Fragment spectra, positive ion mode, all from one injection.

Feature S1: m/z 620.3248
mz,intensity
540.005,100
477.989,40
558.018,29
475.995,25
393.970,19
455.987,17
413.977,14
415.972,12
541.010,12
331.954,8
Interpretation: No confident match or formula. Retention 117 s.

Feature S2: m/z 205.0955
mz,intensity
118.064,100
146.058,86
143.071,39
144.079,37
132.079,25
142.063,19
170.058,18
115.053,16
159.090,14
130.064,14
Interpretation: Tryptophan, C11H12N2O2, [M+H]+, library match (level 2). SMILES NC(Cc1c[nH]c2ccccc12)C(=O)O. Retention 50 s.
Peaks:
  m/z 115.053 C9H7+ loss of C2H6N2O2
  m/z 118.064 C8H8N+ (*c1c[nH]c2ccccc12)
  m/z 130.064 C9H8N+ indolylmethyl (quinolinium)
  m/z 132.079 C9H10N+ (*Cc1c[nH]c2ccccc12)
  m/z 142.063 C10H8N+ loss of CH5NO2
  m/z 144.079 C10H10N+ loss of CH3NO2
  m/z 146.058 C9H8NO+ loss of C2H5NO
  m/z 159.090 C10H11N2+ tryptophan immonium
  m/z 170.058 C11H8NO+ loss of H2O + NH3

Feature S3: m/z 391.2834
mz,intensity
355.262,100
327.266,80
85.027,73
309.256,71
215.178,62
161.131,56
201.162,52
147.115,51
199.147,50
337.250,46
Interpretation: [M+H]+, C24H38O4, CC(CCC(=O)O)C1CCC2C3CCC4CC(O)CCC4(C)C3CC(=O)C12C, 12-Ketolithocholic acid [level 2] A positional isomer or stereoisomer could give the same spectrum. Retention 326 s.
Peaks:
  m/z 147.115 C11H15+
  m/z 161.131 C12H17+
  m/z 199.147 C15H19+
  m/z 201.162 C15H21+
  m/z 215.178 C16H23+
  m/z 309.256 C23H33+ loss of CH6O4
  m/z 327.266 C23H35O+ loss of CH2O2 + H2O
  m/z 337.250 C24H33O+ loss of 3 H2O
  m/z 355.262 C24H35O2+ loss of 2 H2O

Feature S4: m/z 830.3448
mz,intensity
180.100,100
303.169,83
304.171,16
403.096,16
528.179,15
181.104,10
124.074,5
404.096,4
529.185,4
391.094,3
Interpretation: Not annotated. Retention 245 s.

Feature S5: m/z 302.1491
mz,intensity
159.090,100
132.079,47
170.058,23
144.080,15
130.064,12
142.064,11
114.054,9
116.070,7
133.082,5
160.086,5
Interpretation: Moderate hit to trp-pro, NC(Cc1c[nH]c2ccccc12)C(=O)N1CCCC1C(=O)O; C16H19N3O3 as [M+H]+. The formula is firmer than the structure. Retention 163 s.
Peaks:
  m/z 132.079 C9H10N+
  m/z 144.080 C10H10N+
  m/z 159.090 C10H11N2+
  m/z 170.058 C11H8NO+

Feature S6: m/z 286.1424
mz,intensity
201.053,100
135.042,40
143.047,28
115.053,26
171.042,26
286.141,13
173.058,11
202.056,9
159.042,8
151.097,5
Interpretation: Neutral formula C17H19NO3 ([M+H]+); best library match Piperine, SMILES O=C(C=CC=Cc1ccc2c(c1)OCO2)N1CCCCC1. Stereochemistry is not determined. Retention 329 s.
Peaks:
  m/z 115.053 C9H7+
  m/z 135.042 C8H7O2+
  m/z 143.047 C10H7O+
  m/z 159.042 C10H7O2+
  m/z 171.042 C11H7O2+
  m/z 173.058 C11H9O2+ (*C=CC=Cc1ccc2c(c1)OCO2)
  m/z 201.053 C12H9O3+ (*C(=O)C=CC=Cc1ccc2c(c1)OCO2)
  m/z 286.141 C17H20NO3+ precursor

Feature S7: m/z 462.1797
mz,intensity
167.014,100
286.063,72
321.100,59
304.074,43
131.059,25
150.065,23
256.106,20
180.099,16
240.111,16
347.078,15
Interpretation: C21H28N5O5S+; most likely C21H27N5O5S as [M+H]+. No structure assigned. Estimated probability 0.99. Retention 220 s.
Peaks:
  m/z 131.059 C8H7N2+
  m/z 150.065 C7H8N3O+
  m/z 167.014 C8H7O2S+
  m/z 180.099 C10H14NO2+
  m/z 286.063 C14H12N3O2S+
  m/z 347.078 C15H15N4O4S+
Structure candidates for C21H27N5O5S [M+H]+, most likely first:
  48% 4-trans-Hydroxyglipizide, Cc1cnc(C(=O)NCCc2ccc(S(=O)(=O)NC(=O)NC3CCC(O)CC3)cc2)cn1
  16% 3-cis-Hydroxyglipizide, Cc1cnc(C(=O)NCCc2ccc(S(=O)(=O)NC(=O)NC3CCCC(O)C3)cc2)cn1
  36% not listed

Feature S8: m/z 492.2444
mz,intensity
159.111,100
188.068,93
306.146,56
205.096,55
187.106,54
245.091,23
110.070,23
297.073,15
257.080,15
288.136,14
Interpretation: C23H34N5O7+; most likely C23H33N5O7 as [M+H]+. No structure assigned. Estimated probability 0.93. Retention 182 s.
Peaks:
  m/z 110.070 C5H8N3+
  m/z 159.111 C7H15N2O2+
  m/z 187.106 C8H15N2O3+
  m/z 188.068 C11H10NO2+
  m/z 205.096 C11H13N2O2+
  m/z 245.091 C13H13N2O3+
  m/z 288.136 C20H18NO+
  m/z 306.146 C20H20NO2+
Structure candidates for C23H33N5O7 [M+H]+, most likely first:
  21% CC(C)C(NC(=O)C(N)CO)C(=O)NC(C(=O)NC(Cc1c[nH]c2ccccc12)C(=O)O)C(C)O (in silico)
  79% not listed

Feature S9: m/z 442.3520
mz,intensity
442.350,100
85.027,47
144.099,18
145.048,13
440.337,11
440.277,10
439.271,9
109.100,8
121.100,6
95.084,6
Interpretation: Level 3: CAR 18:1;O | C25H47NO5 | [M+H]+. Retention 371 s.
Peaks:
  m/z 85.027 C4H5O2+
  m/z 95.084 C7H11+
  m/z 109.100 C8H13+
  m/z 121.100 C9H13+
  m/z 145.048 C6H9O4+
  m/z 442.350 C25H48NO5+ precursor

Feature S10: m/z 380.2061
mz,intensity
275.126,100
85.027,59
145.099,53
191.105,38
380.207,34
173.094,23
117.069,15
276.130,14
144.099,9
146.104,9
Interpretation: Ion formula C20H30NO6+; adduct and structure open. Estimated probability 1.00. Retention 210 s.
Peaks:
  m/z 85.027 C4H5O2+
  m/z 117.069 C9H9+
  m/z 144.099 C7H14NO2+
  m/z 145.099 C11H13+
  m/z 173.094 C12H13O+
  m/z 191.105 C12H15O2+
  m/z 275.126 C16H19O4+
  m/z 380.207 C20H30NO6+ precursor

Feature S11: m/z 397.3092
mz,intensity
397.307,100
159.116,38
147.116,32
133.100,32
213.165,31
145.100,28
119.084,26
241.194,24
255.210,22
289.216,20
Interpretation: Ion formula C27H41O2+; adduct and structure open. Class: Steroids and steroid derivatives. Estimated probability 0.99. Retention 359 s.
Peaks:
  m/z 119.084 C9H11+
  m/z 133.100 C10H13+
  m/z 145.100 C11H13+
  m/z 147.116 C11H15+
  m/z 159.116 C12H15+
  m/z 241.194 C18H25+
  m/z 255.210 C19H27+
  m/z 397.307 C27H41O2+ precursor

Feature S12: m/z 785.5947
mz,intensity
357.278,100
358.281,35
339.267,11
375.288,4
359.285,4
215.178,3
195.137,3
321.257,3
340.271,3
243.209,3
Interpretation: Ion formula C48H81O8+; adduct and structure open. Estimated probability 1.00. Retention 354 s.
Peaks:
  m/z 339.267 C24H35O+
  m/z 357.278 C24H37O2+
  m/z 375.288 C24H39O3+

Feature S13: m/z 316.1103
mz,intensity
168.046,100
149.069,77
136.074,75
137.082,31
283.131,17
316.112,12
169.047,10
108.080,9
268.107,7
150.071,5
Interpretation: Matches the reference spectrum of Omeprazole 4-desmethylthioether. Formula C16H17N3O2S, ion [M+H]+, structure COc1ccc2[nH]c(SCc3ncc(C)c(O)c3C)nc2c1. No standard was run, so an isomer is possible. Retention 189 s.
Peaks:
  m/z 108.080 C7H10N+
  m/z 136.074 C8H10NO+ (*Cc1ncc(C)c(O)c1C)
  m/z 149.069 C8H9N2O+ (*c1nc2cc(OC)ccc2[nH]1)
  m/z 168.046 C8H10NOS+ (*SCc1ncc(C)c(O)c1C)
  m/z 268.107 C15H14N3O2+ loss of CH4S

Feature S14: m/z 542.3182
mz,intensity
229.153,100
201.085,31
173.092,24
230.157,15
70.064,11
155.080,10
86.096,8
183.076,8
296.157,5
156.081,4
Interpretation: C25H44N5O8+; most likely C25H43N5O8 as [M+H]+. No structure assigned. Estimated probability 0.96. Retention 203 s.
Peaks:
  m/z 70.064 C4H8N+
  m/z 86.096 C5H12N+
  m/z 155.080 C7H11N2O2+
  m/z 173.092 C7H13N2O3+
  m/z 183.076 C8H11N2O3+
  m/z 201.085 C8H13N2O4+
  m/z 229.153 C11H21N2O3+
  m/z 296.157 C14H22N3O4+

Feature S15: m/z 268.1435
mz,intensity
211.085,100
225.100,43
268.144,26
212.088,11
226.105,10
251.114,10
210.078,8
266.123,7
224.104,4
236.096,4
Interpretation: C16H18N3O+; most likely C16H17N3O as [M+H]+. No structure assigned. Estimated probability 0.96. Retention 141 s.
Peaks:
  m/z 211.085 C13H11N2O+ loss of C3H7N
  m/z 224.104 C15H14NO+ loss of CH4N2
  m/z 225.100 C14H13N2O+ loss of C2H5N
  m/z 251.114 C16H15N2O+ loss of NH3
  m/z 268.144 C16H18N3O+ precursor
Structure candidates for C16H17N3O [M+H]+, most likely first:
  17% Oc1cnc2c(c1)Cc1ccccc1C1CNCCN21 (in silico)
  83% not listed

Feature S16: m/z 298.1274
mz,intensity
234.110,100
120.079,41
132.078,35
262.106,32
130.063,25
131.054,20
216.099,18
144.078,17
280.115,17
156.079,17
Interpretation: C14H20NO6+; most likely C14H19NO6 as [M+H]+. No structure assigned. Estimated probability 0.99. Retention 32 s.
Peaks:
  m/z 120.079 C8H10N+
  m/z 130.063 C9H8N+
  m/z 132.078 C9H10N+
  m/z 144.078 C10H10N+
  m/z 156.079 C11H10N+
  m/z 216.099 C13H14NO2+ loss of CH6O4
  m/z 234.110 C13H16NO3+ loss of CH2O2 + H2O
  m/z 262.106 C14H16NO4+ loss of 2 H2O
  m/z 280.115 C14H18NO5+ loss of H2O
Structure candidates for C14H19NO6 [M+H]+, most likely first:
  28% O=C(O)C(Cc1ccccc1)NCC1(O)OCC(O)C1O
  5% O=CC(NC(Cc1ccccc1)C(=O)O)C(O)C(O)CO (in silico)
  3% O=C(O)C(Cc1ccccc1)N=CC(O)C(O)C(O)CO (in silico)
  64% not listed

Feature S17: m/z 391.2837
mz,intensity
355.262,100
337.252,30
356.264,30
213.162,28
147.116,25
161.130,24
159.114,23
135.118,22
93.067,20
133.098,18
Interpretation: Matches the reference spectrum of cholic acid. Formula C24H40O5, ion [M+H-H2O]+, structure CC(CCC(=O)O)C1CCC2C3C(O)CC4CC(O)CCC4(C)C3CC(O)C12C. The isomer 1beta,3alpha,7alpha-Trihydroxy-5beta-cholan-24-oic Acid (CC(CCC(=O)O)C1CCC2C3C(O)CC4CC(O)CC(O)C4(C)C3CCC12C) fits about as well. Retention 273 s.
Peaks:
  m/z 147.116 C11H15+
  m/z 159.114 C12H15+
  m/z 161.130 C12H17+
  m/z 213.162 C16H21+
  m/z 337.252 C24H33O+ loss of 3 H2O
  m/z 355.262 C24H35O2+ loss of 2 H2O

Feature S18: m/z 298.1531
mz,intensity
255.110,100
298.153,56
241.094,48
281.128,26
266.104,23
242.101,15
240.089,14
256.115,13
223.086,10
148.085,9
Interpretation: C17H20N3O2+; most likely C17H19N3O2 as [M+H]+. No structure assigned. Estimated probability 0.79. Retention 76 s.
Peaks:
  m/z 148.085 C8H10N3+
  m/z 223.086 C14H11N2O+ loss of C3H9NO
  m/z 241.094 C14H13N2O2+ loss of C3H7N
  m/z 255.110 C15H15N2O2+ loss of C2H5N
  m/z 281.128 C17H17N2O2+ loss of NH3
  m/z 298.153 C17H20N3O2+ precursor

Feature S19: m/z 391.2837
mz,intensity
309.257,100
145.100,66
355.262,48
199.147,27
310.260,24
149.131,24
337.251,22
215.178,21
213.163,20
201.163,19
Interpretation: [M+H]+ of 12-Ketolithocholic acid (C24H38O4); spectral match. CC(CCC(=O)O)C1CCC2C3CCC4CC(O)CCC4(C)C3CC(=O)C12C Stereochemistry is not determined. Retention 336 s.
Peaks:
  m/z 145.100 C11H13+
  m/z 149.131 C11H17+
  m/z 199.147 C15H19+
  m/z 201.163 C15H21+
  m/z 213.163 C16H21+
  m/z 215.178 C16H23+
  m/z 309.257 C23H33+ loss of CH6O4
  m/z 337.251 C24H33O+ loss of 3 H2O
  m/z 355.262 C24H35O2+ loss of 2 H2O

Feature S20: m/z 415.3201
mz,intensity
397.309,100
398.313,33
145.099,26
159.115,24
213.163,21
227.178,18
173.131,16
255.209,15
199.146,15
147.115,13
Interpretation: trihydroxycholestanoic acid, C27H46O5, [M+H-2H2O]+, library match (level 2). SMILES C1CC(C(C)CCCC(C)C(=O)O)C2(C)C(O)CC3C(C(O)CC4CC(O)CCC43C)C12 No standard was run, so an isomer is possible. Retention 359 s.
Peaks:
  m/z 145.099 C11H13+
  m/z 147.115 C11H15+
  m/z 159.115 C12H15+
  m/z 173.131 C13H17+
  m/z 199.146 C15H19+
  m/z 213.163 C16H21+
  m/z 227.178 C17H23+
  m/z 255.209 C19H27+
  m/z 397.309 C27H41O2+ loss of H2O

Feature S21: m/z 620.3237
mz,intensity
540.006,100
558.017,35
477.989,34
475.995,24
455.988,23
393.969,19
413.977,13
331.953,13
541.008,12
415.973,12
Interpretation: Not annotated. Retention 118 s.

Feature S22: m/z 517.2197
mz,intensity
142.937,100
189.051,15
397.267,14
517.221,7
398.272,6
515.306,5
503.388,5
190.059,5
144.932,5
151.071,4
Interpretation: Unassigned. Retention 284 s.

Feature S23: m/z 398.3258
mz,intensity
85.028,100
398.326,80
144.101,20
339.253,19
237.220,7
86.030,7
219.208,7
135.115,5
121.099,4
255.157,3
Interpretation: Fragments are those of a acylcarnitine. Mass fits CAR 16:1, C23H43NO4, as [M+H]+. Double-bond position and branching are not determined. Retention 374 s.
Peaks:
  m/z 85.028 C4H5O2+
  m/z 135.115 C10H15+
  m/z 144.101 C7H14NO2+
  m/z 219.208 C16H27+
  m/z 237.220 C16H29O+
  m/z 398.326 C23H44NO4+ precursor

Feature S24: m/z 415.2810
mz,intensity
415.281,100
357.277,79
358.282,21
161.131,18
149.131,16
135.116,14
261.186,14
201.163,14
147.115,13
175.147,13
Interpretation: C24H40O4, seen as [M+Na]+. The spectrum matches ChenoDeoxyCholic acid, CC(CCC(=O)O)C1CCC2C3C(O)CC4CC(O)CCC4(C)C3CCC12C (MSI level 2). Ambiguous: Isodeoxycholic acid (CC(CCC(=O)O)C1CCC2C3C(O)CC4CCCCC4(C)C3CC(O)C12C) fits too. Retention 331 s.
Peaks:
  m/z 135.116 C10H15+
  m/z 147.115 C11H15+
  m/z 149.131 C11H17+
  m/z 161.131 C12H17+
  m/z 175.147 C13H19+
  m/z 201.163 C15H21+
  m/z 357.277 C24H37O2+ loss of H3NaO2
  m/z 415.281 C24H40NaO4+ precursor

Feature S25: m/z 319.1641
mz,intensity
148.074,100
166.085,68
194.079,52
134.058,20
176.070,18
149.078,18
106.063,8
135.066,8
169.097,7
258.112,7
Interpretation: C17H23N2O4+; most likely C17H22N2O4 as [M+H]+. No structure assigned. Estimated probability 0.87. Retention 226 s.
Peaks:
  m/z 106.063 C7H8N+
  m/z 134.058 C8H8NO+
  m/z 148.074 C9H10NO+
  m/z 166.085 C9H12NO2+
  m/z 176.070 C10H10NO2+
  m/z 194.079 C10H12NO3+
  m/z 258.112 C15H16NO3+ loss of C2H7NO

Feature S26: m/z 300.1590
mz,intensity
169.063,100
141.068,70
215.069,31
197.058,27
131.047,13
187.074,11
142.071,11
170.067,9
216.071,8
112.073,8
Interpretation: Ion formula C18H22NO3+; adduct and structure open. Estimated probability 1.00. Retention 300 s.
Peaks:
  m/z 131.047 C9H7O+
  m/z 141.068 C11H9+
  m/z 169.063 C12H9O+
  m/z 187.074 C12H11O2+
  m/z 197.058 C13H9O2+
  m/z 215.069 C13H11O3+ loss of C5H11N

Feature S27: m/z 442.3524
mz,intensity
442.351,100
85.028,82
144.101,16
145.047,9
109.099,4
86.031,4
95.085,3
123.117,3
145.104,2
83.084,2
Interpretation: [M+H]+ of CAR 18:1;O, C25H47NO5 (rule-based lipid annotation). Retention 373 s.
Peaks:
  m/z 85.028 C4H5O2+
  m/z 95.085 C7H11+
  m/z 109.099 C8H13+
  m/z 144.101 C7H14NO2+
  m/z 145.047 C6H9O4+
  m/z 442.351 C25H48NO5+ precursor

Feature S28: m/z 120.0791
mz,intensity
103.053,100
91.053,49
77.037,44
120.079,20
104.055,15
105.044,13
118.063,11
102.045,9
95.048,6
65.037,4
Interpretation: Ion formula C8H10N+; adduct and structure open. Estimated probability 1.00. Retention 28 s.
Peaks:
  m/z 77.037 C6H5+ loss of C2H5N
  m/z 91.053 C7H7+ loss of CH3N
  m/z 103.053 C8H7+ loss of NH3
  m/z 120.079 C8H10N+ precursor

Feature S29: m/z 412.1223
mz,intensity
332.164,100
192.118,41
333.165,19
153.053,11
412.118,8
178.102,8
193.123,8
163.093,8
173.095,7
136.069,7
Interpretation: C19H23FNO6S+; most likely C19H22FNO6S as [M+H]+. No structure assigned. Class: Carboxylic acids and derivatives. Estimated probability 0.95. Retention 212 s.
Peaks:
  m/z 178.102 C11H13FN+
  m/z 192.118 C12H15FN+
  m/z 332.164 C19H23FNO3+ loss of SO3
  m/z 412.118 C19H23FNO6S+ precursor
Structure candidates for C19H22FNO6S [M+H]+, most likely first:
  20% COc1cc(OCC2CNCCC2c2ccc(F)cc2)ccc1OS(=O)(=O)O
  4% COc1ccc(OCC2CNCCC2c2ccc(F)cc2)cc1OS(=O)(=O)O (in silico)
  3% COc1cc(OS(=O)(=O)O)ccc1OCC1CNCCC1c1ccc(F)cc1 (in silico)
  73% not listed

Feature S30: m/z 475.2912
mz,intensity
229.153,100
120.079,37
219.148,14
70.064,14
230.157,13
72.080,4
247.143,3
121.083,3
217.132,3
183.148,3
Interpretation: Ion formula C25H39N4O5+; adduct and structure open. Estimated probability 1.00. Retention 220 s.
Peaks:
  m/z 70.064 C4H8N+
  m/z 72.080 C4H10N+
  m/z 120.079 C8H10N+
  m/z 219.148 C13H19N2O+
  m/z 229.153 C11H21N2O3+

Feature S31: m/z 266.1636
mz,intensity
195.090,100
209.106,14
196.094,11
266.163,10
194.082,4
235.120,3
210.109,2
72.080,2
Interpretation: Neutral formula C17H19N3 ([M+H]+); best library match Mirtazapine, SMILES CN1CCN2c3ncccc3Cc3ccccc3C2C1. Retention 174 s.
Peaks:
  m/z 195.090 C13H11N2+ loss of C4H9N
  m/z 209.106 C14H13N2+ loss of C3H7N
  m/z 235.120 C16H15N2+ loss of CH5N
  m/z 266.163 C17H20N3+ precursor

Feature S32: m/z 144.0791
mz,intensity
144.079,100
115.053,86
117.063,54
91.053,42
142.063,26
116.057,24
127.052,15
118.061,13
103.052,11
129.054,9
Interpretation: Ion formula C10H10N+; adduct and structure open. Estimated probability 1.00. Retention 66 s.
Peaks:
  m/z 91.053 C7H7+ loss of C3H3N
  m/z 115.053 C9H7+ loss of CH3N
  m/z 127.052 C10H7+ loss of NH3
  m/z 144.079 C10H10N+ precursor

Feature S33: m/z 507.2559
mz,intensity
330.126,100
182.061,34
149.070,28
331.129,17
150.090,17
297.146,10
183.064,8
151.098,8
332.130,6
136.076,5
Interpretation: Unassigned. Retention 183 s.

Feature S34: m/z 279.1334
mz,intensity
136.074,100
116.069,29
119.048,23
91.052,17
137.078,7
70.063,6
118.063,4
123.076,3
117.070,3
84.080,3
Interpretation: [M+H]+ of C14H18N2O4. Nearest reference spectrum tyrosyl-proline, NC(Cc1ccc(O)cc1)C(=O)N1CCCC1C(=O)O; the fit is partial, so an isomer is as likely. Retention 35 s.
Peaks:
  m/z 70.063 C4H8N+
  m/z 84.080 C5H10N+
  m/z 91.052 C7H7+
  m/z 116.069 C5H10NO2+
  m/z 119.048 C8H7O+
  m/z 136.074 C8H10NO+

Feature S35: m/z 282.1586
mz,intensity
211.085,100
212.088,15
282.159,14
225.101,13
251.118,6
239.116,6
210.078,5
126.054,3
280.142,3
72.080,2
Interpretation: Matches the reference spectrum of 8-Hydroxy Mirtazapine. Formula C17H19N3O, ion [M+H]+, structure CN1CCN2c3ncc(O)cc3Cc3ccccc3C2C1. Retention 161 s.
Peaks:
  m/z 211.085 C13H11N2O+ loss of C4H9N
  m/z 225.101 C14H13N2O+ loss of C3H7N
  m/z 239.116 C15H15N2O+ loss of C2H5N
  m/z 251.118 C16H15N2O+ loss of CH5N
  m/z 282.159 C17H20N3O+ precursor

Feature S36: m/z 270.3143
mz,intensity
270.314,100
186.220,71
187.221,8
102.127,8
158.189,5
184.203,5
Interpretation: Ion formula C18H40N+; adduct and structure open. Class: Organonitrogen compounds. Estimated probability 1.00. Retention 346 s.
Peaks:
  m/z 102.127 C6H16N+
  m/z 158.189 C10H24N+
  m/z 184.203 C12H26N+ loss of C6H14
  m/z 186.220 C12H28N+ loss of C6H12
  m/z 270.314 C18H40N+ precursor

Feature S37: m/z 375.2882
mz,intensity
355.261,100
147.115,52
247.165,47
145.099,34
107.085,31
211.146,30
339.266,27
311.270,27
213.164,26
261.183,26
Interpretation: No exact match. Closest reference: 3a,4b,7a-trihydroxy-5b-cholanoic acid, CC(CCC(=O)O)C1CCC2C3C(O)CC4C(O)C(O)CCC4(C)C3CCC12C ([M+H-2H2O]+ 373.2737), shifted by +2.0157 (+H2). (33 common, 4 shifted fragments) That gives C24H39O3+. Reads as two more hydrogens (a reduced form). The scaffold is a hypothesis. Retention 308 s.
Peaks:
  m/z 107.085 C8H11+
  m/z 145.099 C11H13+
  m/z 147.115 C11H15+
  m/z 247.165 C16H23O2+
  m/z 261.183 C17H25O2+
  m/z 339.266 C24H35O+ loss of 2 H2O

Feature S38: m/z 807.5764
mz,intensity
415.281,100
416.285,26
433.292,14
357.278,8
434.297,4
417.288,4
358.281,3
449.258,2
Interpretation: Ion formula C48H80NaO8+; adduct and structure open. Class: Steroids and steroid derivatives. Estimated probability 1.00. Retention 351 s.
Peaks:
  m/z 357.278 C24H37O2+

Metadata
Source: Homo sapiens
Acquired on: maXis
Study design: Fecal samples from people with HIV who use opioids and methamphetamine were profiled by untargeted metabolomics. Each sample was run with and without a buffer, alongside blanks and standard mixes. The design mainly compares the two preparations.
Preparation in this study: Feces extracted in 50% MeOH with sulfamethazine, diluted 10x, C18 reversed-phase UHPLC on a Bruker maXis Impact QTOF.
Treatment: no buffer
Method: C18 RP-UHPLC, Bruker maXis Impact
Clinical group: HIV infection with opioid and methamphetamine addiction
Extract: 50% methanol
Material: feces
Study: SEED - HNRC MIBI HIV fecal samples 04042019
Tags: CMI, SEED, HIV, fecal, Human
Repository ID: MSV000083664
